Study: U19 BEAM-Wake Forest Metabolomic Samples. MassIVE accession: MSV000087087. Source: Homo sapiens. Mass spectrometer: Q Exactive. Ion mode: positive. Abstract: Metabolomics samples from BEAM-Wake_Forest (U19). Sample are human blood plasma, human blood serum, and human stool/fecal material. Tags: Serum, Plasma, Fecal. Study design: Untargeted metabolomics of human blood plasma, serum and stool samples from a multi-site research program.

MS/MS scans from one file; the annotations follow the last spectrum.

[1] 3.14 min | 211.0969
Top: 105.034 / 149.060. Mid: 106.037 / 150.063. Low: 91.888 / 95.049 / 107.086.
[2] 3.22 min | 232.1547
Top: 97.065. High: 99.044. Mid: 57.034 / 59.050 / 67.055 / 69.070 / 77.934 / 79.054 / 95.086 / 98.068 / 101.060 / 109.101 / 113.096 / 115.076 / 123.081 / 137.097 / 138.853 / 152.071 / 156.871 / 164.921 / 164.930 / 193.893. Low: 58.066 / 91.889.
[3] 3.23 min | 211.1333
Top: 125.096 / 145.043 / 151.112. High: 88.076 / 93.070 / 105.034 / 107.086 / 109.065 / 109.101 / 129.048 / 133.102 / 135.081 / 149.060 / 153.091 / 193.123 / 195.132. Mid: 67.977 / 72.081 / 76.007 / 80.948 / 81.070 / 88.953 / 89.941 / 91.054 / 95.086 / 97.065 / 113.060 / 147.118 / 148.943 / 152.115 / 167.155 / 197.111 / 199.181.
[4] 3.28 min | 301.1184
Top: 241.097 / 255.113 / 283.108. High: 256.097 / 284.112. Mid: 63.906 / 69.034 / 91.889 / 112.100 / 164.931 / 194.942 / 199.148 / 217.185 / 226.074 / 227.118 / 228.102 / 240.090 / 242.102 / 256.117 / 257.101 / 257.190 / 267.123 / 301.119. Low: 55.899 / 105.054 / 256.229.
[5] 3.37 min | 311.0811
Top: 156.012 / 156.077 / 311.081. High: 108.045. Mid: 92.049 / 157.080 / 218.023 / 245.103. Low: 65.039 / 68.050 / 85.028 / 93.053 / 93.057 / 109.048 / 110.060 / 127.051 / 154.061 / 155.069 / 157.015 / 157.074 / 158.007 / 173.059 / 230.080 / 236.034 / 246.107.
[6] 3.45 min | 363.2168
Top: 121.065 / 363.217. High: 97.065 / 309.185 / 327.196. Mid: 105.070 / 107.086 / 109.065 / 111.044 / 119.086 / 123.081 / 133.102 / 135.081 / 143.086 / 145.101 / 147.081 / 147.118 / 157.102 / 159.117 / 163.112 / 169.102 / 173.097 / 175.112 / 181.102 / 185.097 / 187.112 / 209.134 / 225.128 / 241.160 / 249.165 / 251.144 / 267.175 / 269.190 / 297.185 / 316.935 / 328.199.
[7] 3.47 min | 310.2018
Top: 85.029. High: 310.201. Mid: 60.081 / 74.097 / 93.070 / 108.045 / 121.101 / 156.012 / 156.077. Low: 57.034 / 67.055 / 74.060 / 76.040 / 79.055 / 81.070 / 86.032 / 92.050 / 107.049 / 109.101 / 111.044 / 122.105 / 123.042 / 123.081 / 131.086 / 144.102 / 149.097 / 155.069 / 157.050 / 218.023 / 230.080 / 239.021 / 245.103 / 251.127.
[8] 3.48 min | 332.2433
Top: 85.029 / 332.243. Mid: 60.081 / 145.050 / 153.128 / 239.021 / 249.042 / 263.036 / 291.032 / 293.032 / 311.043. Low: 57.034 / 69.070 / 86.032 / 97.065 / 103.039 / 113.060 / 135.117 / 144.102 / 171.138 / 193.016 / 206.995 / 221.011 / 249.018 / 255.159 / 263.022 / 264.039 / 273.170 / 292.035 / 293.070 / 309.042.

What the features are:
1 (211.0969): Fragments: 149.060 C9H9O2+, 105.034 C7H5O+. Likely formula C11H14O4 ([M+H]+, ion C11H15O4+). Estimated probability 1.00.
Chance of each structure for C11H14O4 [M+H]+: 2-(2-Hydroxyethoxy)ethyl benzoate, O=C(OCCOCCO)c1ccccc1: 60% | none of these: 40%
2 (232.1547): Likely formula C11H18O4 ([M+NH4]+, ion C11H22NO4+). Estimated probability 0.92.
3 (211.1333): Likely formula C12H18O3 ([M+H]+, ion C12H19O3+). Estimated probability 0.91.
4 (301.1184): The ion is C16H17N2O4+. Estimated probability 1.00.
Chance of each structure for C16H16N2O4 [M+H]+: C=CC1=C(C)C(=CC2=NC(=O)C(CCC(=O)O)=C2C)NC1=O: 8% | C=CC1=C(C)C(=O)NC1=CC1=C(C)C(=CCC(=O)O)C(=O)N1 (in silico): 6% | CCc1cc(=O)n(C)c2c1C(=O)C1=C(NC(O)C=C1C)C2=O: 3% | none of these: 83%
5 (311.0811): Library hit: Sulfadimethoxine; C12H14N4O4S; [M+H]+; c1cc(S(=O)(=O)Nc2cc(OC)nc(OC)n2)ccc1N. Could also be Sulfadoxine (COc1ncnc(NS(=O)(=O)c2ccc(N)cc2)c1OC). Class: Benzene and substituted derivatives.
6 (363.2168): Level 3: C21H30O5 | [M+H]+ | Hydrocortisone or isomer | CC12CC(O)C3C(CCC4=CC(=O)CCC43C)C1CCC2(O)C(=O)CO. (Lipids and lipid-like molecules / Steroids and steroid derivatives)
7 (310.2018): Lipid: CAR 10:3 (C17H27NO4, [M+H]+). The chain is known only by its carbons and double bonds.
8 (332.2433): [M+H]+ of CAR 10:0;O, C17H33NO5 (rule-based lipid annotation).
